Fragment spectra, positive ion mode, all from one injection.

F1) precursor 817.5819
MAIN PEAKS: 355.2634 [C24H35O2+] / 373.2747 [C24H37O3+] / 356.2661 | OTHER PEAKS: 337.2531 [C24H33O+] / 374.2795 / 371.2574 [C24H35O3+] / 353.2484 [C24H33O2+] / 354.2802 / 159.1166 [C12H15+] / 357.2688
ID: The ion is C48H81O10+. Likely class: Steroids and steroid derivatives. Confidence 1.00. Retention 4.8 min.
Structure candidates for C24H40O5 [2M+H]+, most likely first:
- cholic acid, CC(CCC(=O)O)C1CCC2C3C(O)CC4CC(O)CCC4(C)C3CC(O)C12C (30%)
- not listed (70%)

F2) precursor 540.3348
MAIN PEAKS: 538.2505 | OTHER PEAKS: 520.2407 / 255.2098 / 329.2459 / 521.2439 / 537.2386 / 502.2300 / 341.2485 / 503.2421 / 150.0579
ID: Not annotated. Retention 4.8 min.

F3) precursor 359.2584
MAIN PEAKS: 341.2481 [C23H33O2+ loss of H2O] / 171.1165 [C13H15+] / 199.1478 [C15H19+] / 281.2273 [C21H29+ loss of C2H6O3] | OTHER PEAKS: 342.2509 / 213.1635 [C16H21+] / 231.1378 [C15H19O2+] / 159.1170 [C12H15+] / 254.2027 [C19H26+•] / 239.1799 [C18H23+]
ID: The ion is C23H35O3+. Confidence 1.00. Retention 4.8 min.

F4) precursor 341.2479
MAIN PEAKS: 341.2475 [precursor] / 171.1165 [C13H15+] / 173.1320 [C13H17+] / 281.2266 [C21H29+ loss of C2H4O2] / 185.1319 [C14H17+] / 213.1641 [C16H21+] / 145.0998 / 199.1485 [C15H19+] / 147.1165 [C11H15+] / 119.0852 [C9H11+]
ID: The ion is C23H33O2+. Confidence 1.00. Retention 4.9 min.

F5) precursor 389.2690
MAIN PEAKS: 353.2477 [C24H33O2+ loss of 2 H2O] / 335.2372 [C24H31O+ loss of 3 H2O] / 317.2268 [C24H29+ loss of H8O4] / 371.2584 [C24H35O3+ loss of H2O] / 145.1009 [C11H13+] / 245.1533 [C16H21O2+] / 227.1430 [C16H19O+] / 354.2509 / 197.1322 [C15H17+] / 157.1009 [C12H13+]
ID: The ion is C24H37O4+. Confidence 1.00. Retention 4.9 min.

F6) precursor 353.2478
MAIN PEAKS: 143.0854 [C11H11+] / 145.1011 [C11H13+] / 235.1483 [C18H19+] / 245.1535 [C16H21O2+] / 157.1012 [C12H13+] / 353.2476 [precursor] / 297.1845 [C20H25O2+ loss of C4H8] / 209.1324 [C16H17+] / 183.1166 [C14H15+] / 225.1638 [C17H21+]
ID: The ion is C24H33O2+. May be an in-source fragment. Confidence 1.00. Retention 4.9 min.

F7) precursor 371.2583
MAIN PEAKS: 353.2474 [C24H33O2+ loss of H2O] / 335.2366 [C24H31O+ loss of 2 H2O] / 371.2572 [precursor] / 197.1332 [C15H17+] / 157.1012 [C12H13+] / 145.1014 [C11H13+] / 159.1170 [C12H15+] / 227.1430 [C16H19O+] / 211.1474 [C16H19+] / 307.2407
ID: The ion is C24H35O3+. May be an in-source fragment. Confidence 1.00. Retention 4.9 min.

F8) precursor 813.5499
MAIN PEAKS: 353.2479 [C24H33O2+] / 389.2690 [C24H37O4+] / 371.2583 [C24H35O3+] / 407.2796 [C24H39O5+] / 354.2511 | OTHER PEAKS: 390.2724 / 335.2371 [C24H31O+] / 372.2618 / 408.2827 / 307.2419 [C23H31+]
ID: The ion is C48H77O10+. Confidence 1.00. Retention 4.9 min.

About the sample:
Organism or sample type: Mus musculus
Mass spectrometer: impact
Study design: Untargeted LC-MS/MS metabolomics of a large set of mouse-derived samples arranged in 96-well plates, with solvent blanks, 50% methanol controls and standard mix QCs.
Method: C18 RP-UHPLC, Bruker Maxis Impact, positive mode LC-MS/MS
Tags: GNPS, Metabolomics, mus musculus
